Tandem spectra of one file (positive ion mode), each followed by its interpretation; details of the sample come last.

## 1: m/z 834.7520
m/z 263.237: 1.62
m/z 521.458: 1.40
m/z 533.455: 1.02
m/z 535.472: 32.79 C34H63O4+
m/z 537.486: 42.75 C34H65O4+
m/z 547.471: 10.61 C35H63O4+
m/z 549.487: 17.18 C35H65O4+
m/z 561.487: 50.73 C36H65O4+
m/z 563.502: 22.92 C36H67O4+
m/z 575.502: 47.73 C37H67O4+
m/z 577.518: 4.44 C37H69O4+
m/z 589.518: 13.85 C38H69O4+
m/z 591.533: 2.07 C38H71O4+
m/z 603.532: 3.63
m/z 817.728: 3.01 C52H97O6+ (NH3 lost)
m/z 834.751: 100.00 C52H100NO6+ (precursor)
-> Lipid: TG 49:2 (C52H96O6, [M+NH4]+). Eluted at 612 s.

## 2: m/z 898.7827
m/z 245.227: 2.77
m/z 261.222: 5.39 C18H29O+
m/z 263.238: 7.39 C18H31O+
m/z 265.254: 4.15 C18H33O+
m/z 319.264: 2.30
m/z 337.274: 4.17 C21H37O3+
m/z 339.290: 6.60 C21H39O3+
m/z 525.466: 2.38
m/z 575.503: 7.72 C37H67O4+
m/z 597.486: 4.11 C39H65O4+
m/z 599.500: 90.77
m/z 601.515: 100.00
m/z 603.530: 39.87
m/z 625.517: 6.06 C41H69O4+
m/z 627.534: 3.28
m/z 863.745: 12.27 C57H99O5+ (H2O + NH3 lost)
m/z 881.754: 83.45
m/z 895.912: 3.88
m/z 898.780: 84.03 C57H104NO6+ (precursor)
-> triacylglycerol; TG 54:5; C57H100O6; [M+NH4]+. Eluted at 613 s.

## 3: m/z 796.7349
m/z 495.439: 14.18 C31H59O4+
m/z 523.471: 100.00 C33H63O4+
m/z 551.502: 44.53 C35H67O4+
m/z 579.531: 8.65
m/z 796.737: 87.79 C49H98NO6+ (precursor)
-> C49H98NO6+; most likely C49H94O6 as [M+NH4]+. No structure assigned. Estimated probability 0.97. Eluted at 617 s.

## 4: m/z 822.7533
m/z 521.456: 11.77 C33H61O4+
m/z 523.470: 79.83 C33H63O4+
m/z 549.486: 100.00 C35H65O4+
m/z 551.503: 23.19 C35H67O4+
m/z 577.517: 70.70 C37H69O4+
m/z 605.548: 8.67 C39H73O4+
m/z 805.724: 3.36
m/z 822.749: 59.18 C51H100NO6+ (precursor)
-> triacylglycerol; TG 48:1; C51H96O6; [M+NH4]+. Eluted at 617 s.

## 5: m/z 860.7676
m/z 263.238: 1.35 C18H31O+
m/z 265.250: 0.80
m/z 339.292: 1.23
m/z 547.474: 1.77 C35H63O4+
m/z 549.489: 0.80
m/z 559.462: 0.60
m/z 559.477: 0.91
m/z 561.486: 23.97 C36H65O4+
m/z 563.500: 28.98
m/z 565.519: 3.17 C36H69O4+
m/z 573.488: 5.76 C37H65O4+
m/z 575.499: 15.34
m/z 577.522: 3.04 C37H69O4+
m/z 587.499: 17.40
m/z 589.516: 5.90
m/z 601.515: 15.55
m/z 603.531: 6.44
m/z 615.534: 1.91 C40H71O4+
m/z 825.729: 0.97
m/z 843.736: 5.09
m/z 858.003: 0.62
m/z 860.766: 100.00 C54H102NO6+ (precursor)
-> Lipid: TG 51:3 (C54H98O6, [M+NH4]+). Eluted at 618 s.

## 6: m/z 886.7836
m/z 263.235: 0.97
m/z 573.487: 1.94 C37H65O4+
m/z 575.502: 2.66 C37H67O4+
m/z 577.516: 1.42
m/z 587.500: 22.01
m/z 589.515: 37.84
m/z 591.532: 4.76 C38H71O4+
m/z 599.499: 17.69
m/z 601.516: 19.09
m/z 603.531: 3.12
m/z 613.516: 1.60
m/z 615.533: 1.36
m/z 627.534: 0.81
m/z 851.744: 1.12
m/z 868.844: 1.79
m/z 869.755: 12.59
m/z 886.781: 100.00 C56H104NO6+ (precursor)
-> [M+NH4]+ of TG 53:4, C56H100O6 (rule-based lipid annotation). Sum composition; the individual chains are not resolved. Eluted at 618 s.

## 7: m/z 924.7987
m/z 203.178: 0.82
m/z 265.253: 0.88 C18H33O+
m/z 269.227: 0.72
m/z 287.238: 1.58 C20H31O+
m/z 313.258: 1.30
m/z 315.266: 0.55
m/z 339.292: 2.27 C24H37N+•
m/z 575.501: 4.94 C37H67O4+
m/z 577.516: 7.25
m/z 599.506: 0.70
m/z 601.518: 3.21 C39H69O4+
m/z 603.533: 20.73 C39H71O4+
m/z 623.506: 0.71
m/z 625.517: 17.25 C41H69O4+
m/z 627.531: 4.98
m/z 651.531: 10.31
m/z 653.553: 0.61
m/z 889.754: 0.90
m/z 907.772: 13.61 C59H103O6+ (NH3 lost)
m/z 924.797: 100.00 C59H106NO6+ (precursor)
-> Lipid: TG 56:6 (C59H102O6, [M+NH4]+). Eluted at 619 s.

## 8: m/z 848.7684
m/z 239.237: 2.09
m/z 263.237: 2.91
m/z 313.272: 2.24
m/z 547.470: 9.88 C35H63O4+
m/z 549.485: 72.80
m/z 551.501: 54.25 C35H67O4+
m/z 575.500: 100.00
m/z 577.516: 47.07
m/z 603.533: 29.86 C39H71O4+
m/z 831.738: 5.69
m/z 848.765: 70.51 C53H102NO6+ (precursor)
-> Level 3: TG 50:2 | C53H98O6 | [M+NH4]+. Eluted at 620 s.

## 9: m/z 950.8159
m/z 265.250: 0.56
m/z 313.255: 1.41
m/z 315.269: 0.63
m/z 337.274: 0.68
m/z 339.289: 1.05 C21H39O3+
m/z 369.279: 0.57
m/z 575.502: 0.69
m/z 577.510: 0.69
m/z 601.517: 10.42 C39H69O4+
m/z 603.531: 10.33
m/z 625.515: 0.91
m/z 627.519: 0.87
m/z 629.542: 2.41
m/z 649.513: 1.50
m/z 651.531: 20.09
m/z 653.546: 8.12
m/z 677.546: 1.03
m/z 915.774: 1.62
m/z 933.783: 11.94
m/z 950.810: 100.00 C61H108NO6+ (precursor)
-> [M+NH4]+ of TG 58:7, C61H104O6 (rule-based lipid annotation). Eluted at 621 s.

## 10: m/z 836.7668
m/z 523.470: 3.83 C33H63O4+
m/z 535.472: 3.88 C34H63O4+
m/z 537.485: 42.85 C34H65O4+
m/z 549.487: 13.92 C35H65O4+
m/z 551.502: 9.94 C35H67O4+
m/z 563.503: 56.74 C36H67O4+
m/z 565.517: 5.05 C36H69O4+
m/z 577.518: 30.32 C37H69O4+
m/z 579.534: 1.15
m/z 591.531: 10.91
m/z 605.546: 1.30
m/z 819.746: 1.61
m/z 836.767: 100.00 C52H102NO6+ (precursor)
-> [M+NH4]+ of TG 49:1, C52H98O6 (rule-based lipid annotation). Eluted at 627 s.

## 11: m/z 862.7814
m/z 547.478: 0.85
m/z 549.486: 2.92 C35H65O4+
m/z 561.490: 5.33 C36H65O4+
m/z 563.502: 35.42 C36H67O4+
m/z 565.516: 16.53
m/z 575.503: 14.92 C37H67O4+
m/z 577.516: 17.02
m/z 579.534: 1.19
m/z 589.516: 28.56 C38H69O4+
m/z 591.531: 4.73
m/z 603.534: 11.02 C39H71O4+
m/z 605.553: 1.41
m/z 617.541: 1.48
m/z 617.559: 0.99
m/z 827.764: 1.00
m/z 845.760: 1.65 C54H101O6+ (NH3 lost)
m/z 862.780: 100.00 C54H104NO6+ (precursor)
-> triacylglycerol; TG 51:2; C54H100O6; [M+NH4]+. Eluted at 630 s.

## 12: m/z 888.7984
m/z 575.500: 6.43
m/z 577.512: 1.72
m/z 587.501: 4.17 C38H67O4+
m/z 589.517: 43.95 C38H69O4+
m/z 591.532: 29.79 C38H71O4+
m/z 601.517: 29.30 C39H69O4+
m/z 603.533: 13.38 C39H71O4+
m/z 615.530: 6.90
m/z 617.553: 1.42
m/z 853.758: 1.04
m/z 871.769: 5.47
m/z 888.798: 100.00 C56H106NO6+ (precursor)
-> [M+NH4]+ of TG 53:3, C56H102O6 (rule-based lipid annotation). Eluted at 630 s.

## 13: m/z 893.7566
m/z 59.064: 4.30
m/z 60.083: 3.61
m/z 549.474: 1.46
m/z 551.491: 12.81
m/z 551.518: 2.92
m/z 577.517: 37.85
m/z 578.532: 4.48
m/z 590.506: 9.06 C39H67NaO2+•
m/z 592.520: 9.07 C39H69NaO2+•
m/z 592.544: 11.34
m/z 593.528: 1.51
m/z 594.548: 3.03
m/z 604.525: 3.05
m/z 833.749: 7.04
m/z 893.758: 100.00 C56H102NaO6+ (precursor)
-> Tentative composition C56H102NaO6+. Eluted at 631 s.

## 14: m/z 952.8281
m/z 119.087: 0.50 C9H11+
m/z 313.254: 1.13 C22H33O+
m/z 315.272: 0.85
m/z 337.267: 0.54
m/z 339.291: 1.52 C24H37N+•
m/z 367.330: 1.17
m/z 577.515: 1.55
m/z 603.528: 7.47
m/z 605.551: 8.09 C39H73O4+
m/z 625.507: 0.90
m/z 631.564: 6.16 C41H75O4+
m/z 651.534: 8.28 C43H71O4+
m/z 653.546: 11.68
m/z 655.560: 2.00
m/z 655.578: 0.78
m/z 678.571: 0.58
m/z 679.568: 1.06 C45H75O4+
m/z 935.799: 11.39
m/z 949.767: 0.57
m/z 952.828: 100.00 C61H110NO6+ (precursor)
-> [M+NH4]+ of TG 58:6, C61H106O6 (rule-based lipid annotation). Eluted at 634 s.

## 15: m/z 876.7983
m/z 265.253: 4.32 C18H33O+
m/z 575.502: 40.62 C37H67O4+
m/z 577.516: 100.00
m/z 579.531: 31.10
m/z 603.531: 86.13
m/z 605.546: 8.53
m/z 859.772: 7.53 C55H103O6+ (NH3 lost)
m/z 876.796: 68.75 C55H106NO6+ (precursor)
-> triacylglycerol; TG 52:2; C55H102O6; [M+NH4]+. Eluted at 636 s.

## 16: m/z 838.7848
m/z 523.471: 3.07 C33H63O4+
m/z 537.482: 29.47
m/z 538.514: 1.74
m/z 539.494: 1.14
m/z 539.527: 1.19
m/z 551.502: 21.41 C35H67O4+
m/z 563.521: 1.21
m/z 564.518: 1.40
m/z 564.543: 1.24
m/z 565.518: 51.07 C36H69O4+
m/z 578.517: 1.16
m/z 579.530: 12.02
m/z 593.550: 7.91 C38H73O4+
m/z 607.575: 1.11
m/z 621.598: 1.11
m/z 838.782: 100.00 C52H104NO6+ (precursor)
-> [M+NH4]+ of TG 49:0, C52H100O6 (rule-based lipid annotation). Eluted at 640 s.

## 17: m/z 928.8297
m/z 263.237: 1.84
m/z 265.253: 1.31
m/z 289.252: 2.29
m/z 339.288: 2.32
m/z 341.305: 1.29
m/z 577.518: 4.06 C37H69O4+
m/z 579.532: 5.07 C37H71O4+
m/z 599.502: 28.17 C39H67O4+
m/z 601.517: 32.50 C39H69O4+
m/z 603.533: 22.40 C39H71O4+
m/z 605.548: 22.35 C39H73O4+
m/z 627.533: 28.76 C41H71O4+
m/z 629.548: 60.40 C41H73O4+
m/z 631.563: 55.42 C41H75O4+
m/z 633.580: 10.28 C41H77O4+
m/z 655.562: 8.03
m/z 893.793: 5.24 C59H105O5+ (H2O + NH3 lost)
m/z 911.803: 33.06 C59H107O6+ (NH3 lost)
m/z 925.861: 1.54
m/z 928.828: 100.00 C59H110NO6+ (precursor)
-> [M+NH4]+ of TG 56:4, C59H106O6 (rule-based lipid annotation). Sum composition; the individual chains are not resolved. Eluted at 641 s.

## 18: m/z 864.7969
m/z 549.489: 1.22
m/z 551.500: 7.03
m/z 563.502: 15.76 C36H67O4+
m/z 564.519: 1.66
m/z 565.518: 36.67 C36H69O4+
m/z 577.517: 29.93 C37H69O4+
m/z 579.534: 6.05 C37H71O4+
m/z 591.532: 46.09 C38H71O4+
m/z 593.545: 2.09
m/z 605.548: 8.34 C39H73O4+
m/z 619.559: 2.16
m/z 864.798: 100.00 C54H106NO6+ (precursor)
-> Level 3: TG 51:1 | C54H102O6 | [M+NH4]+. Eluted at 643 s.

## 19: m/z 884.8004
m/z 537.520: 7.38
m/z 563.536: 3.93
m/z 599.501: 94.03 C39H67O4+
m/z 600.498: 3.65
m/z 601.516: 100.00 C39H69O4+
m/z 603.534: 3.29
m/z 627.531: 40.47
m/z 628.534: 4.51
m/z 867.781: 7.16 C57H103O5+ (NH3 lost)
-> C57H106NO5+; most likely C57H102O5 as [M+NH4]+. No structure assigned. Class: Glycerolipids. Estimated probability 0.95. Eluted at 644 s.

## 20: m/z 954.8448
m/z 297.257: 1.03 C22H33+
m/z 315.266: 2.30
m/z 339.289: 0.93 C21H39O3+
m/z 341.305: 1.00 C21H41O3+
m/z 371.293: 0.65
m/z 597.477: 1.13
m/z 599.505: 0.83
m/z 603.533: 1.81 C39H71O4+
m/z 605.549: 21.63 C39H73O4+
m/z 625.520: 1.35 C41H69O4+
m/z 627.528: 1.39
m/z 631.565: 1.82 C41H75O4+
m/z 633.585: 1.39
m/z 653.546: 17.72
m/z 655.565: 15.50 C43H75O4+
m/z 657.580: 3.67 C43H77O4+
m/z 659.596: 1.95 C43H79O4+
m/z 681.586: 0.88
m/z 919.810: 1.45 C61H107O5+ (H2O + NH3 lost)
m/z 937.817: 15.15
m/z 951.783: 0.57
m/z 954.845: 100.00 C61H112NO6+ (precursor)
-> triacylglycerol; TG 58:5; C61H108O6; [M+NH4]+. Eluted at 644 s.

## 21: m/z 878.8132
m/z 239.237: 2.17
m/z 265.253: 3.90
m/z 549.488: 3.96
m/z 551.503: 4.50 C35H67O4+
m/z 577.516: 96.09
m/z 579.531: 85.11
m/z 605.547: 100.00
m/z 607.561: 4.06
m/z 633.581: 3.15
m/z 861.787: 4.90 C55H105O6+ (NH3 lost)
m/z 876.004: 2.62
m/z 878.812: 75.88 C55H108NO6+ (precursor)
-> Level 3: TG 52:1 | C55H104O6 | [M+NH4]+. Eluted at 646 s.

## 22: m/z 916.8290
m/z 575.506: 1.14
m/z 591.540: 1.40
m/z 601.516: 8.59
m/z 603.531: 27.08
m/z 605.547: 2.01 C39H73O4+
m/z 614.614: 1.01
m/z 615.533: 7.57 C40H71O4+
m/z 617.549: 46.92 C40H73O4+
m/z 619.559: 13.66
m/z 629.553: 1.47
m/z 631.562: 1.20
m/z 643.556: 1.39
m/z 898.877: 1.12
m/z 899.801: 2.68
m/z 916.828: 100.00 C58H110NO6+ (precursor)
-> Lipid: TG 55:3 (C58H106O6, [M+NH4]+). Sum composition; the individual chains are not resolved. Eluted at 646 s.

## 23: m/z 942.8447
m/z 291.263: 1.08
m/z 585.502: 1.02
m/z 599.502: 10.19 C39H67O4+
m/z 601.519: 5.71 C39H69O4+
m/z 601.556: 1.04 C40H73O3+
m/z 605.537: 1.39
m/z 615.539: 3.53
m/z 617.543: 1.56
m/z 627.524: 2.38 C40H69NO4+•
m/z 629.543: 4.31
m/z 629.569: 1.95 C38H77O6+
m/z 631.563: 1.24 C41H75O4+
m/z 641.548: 1.96 C42H73O4+
m/z 643.562: 7.74
m/z 645.581: 20.17 C42H77O4+
m/z 647.576: 1.35
m/z 647.606: 1.97
m/z 671.594: 1.10 C44H79O4+
m/z 907.800: 1.49
m/z 924.869: 1.72
m/z 925.817: 12.05
m/z 942.847: 100.00 C60H112NO6+ (precursor)
-> [M+NH4]+ of TG 57:4, C60H108O6 (rule-based lipid annotation). Eluted at 647 s.

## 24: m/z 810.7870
m/z 509.492: 2.79
m/z 523.470: 8.03
m/z 537.522: 100.00 C35H69O3+
m/z 551.497: 11.46
m/z 565.552: 35.06
m/z 793.763: 10.57 C51H101O5+ (NH3 lost)
m/z 810.786: 24.04 C51H104NO5+ (precursor)
-> Tentative composition C51H104NO5+. Eluted at 653 s.

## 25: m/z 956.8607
m/z 263.237: 1.29
m/z 599.502: 35.21 C39H67O4+
m/z 601.517: 6.92 C39H69O4+
m/z 603.534: 1.69
m/z 605.549: 3.30 C39H73O4+
m/z 607.565: 2.13
m/z 627.535: 5.02 C41H71O4+
m/z 629.548: 4.16 C41H73O4+
m/z 631.563: 3.55
m/z 633.580: 4.50 C41H77O4+
m/z 655.563: 6.33 C43H75O4+
m/z 657.580: 19.13 C43H77O4+
m/z 659.595: 55.27 C43H79O4+
m/z 661.612: 8.73 C43H81O4+
m/z 683.597: 1.19
m/z 921.820: 3.26
m/z 939.834: 24.82 C61H111O6+ (NH3 lost)
m/z 956.859: 100.00 C61H114NO6+ (precursor)
-> triacylglycerol; TG 58:4; C61H110O6; [M+NH4]+. Sum composition; the individual chains are not resolved. Eluted at 654 s.

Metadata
Species: Homo sapiens
Study design: Study of how chronic exercise training and an acute exercise session affect metabolic risk factors and adipose tissue in overweight adults. Adipose tissue was sampled before and one hour after a 1 h exercise session. Pooled plasma, lipid standards and experiment pools serve as controls.
Treatment: one hour after acute exercise
Method: QTOF positive mode
Material: subcutaneous adipose tissue
Data set: Metabolomics Workbench ST000777 - GNPS - Metabolic Adaptations to Chronic and Acute Exercise in Overweight Adults (ATX-Study) preliminary data
Repository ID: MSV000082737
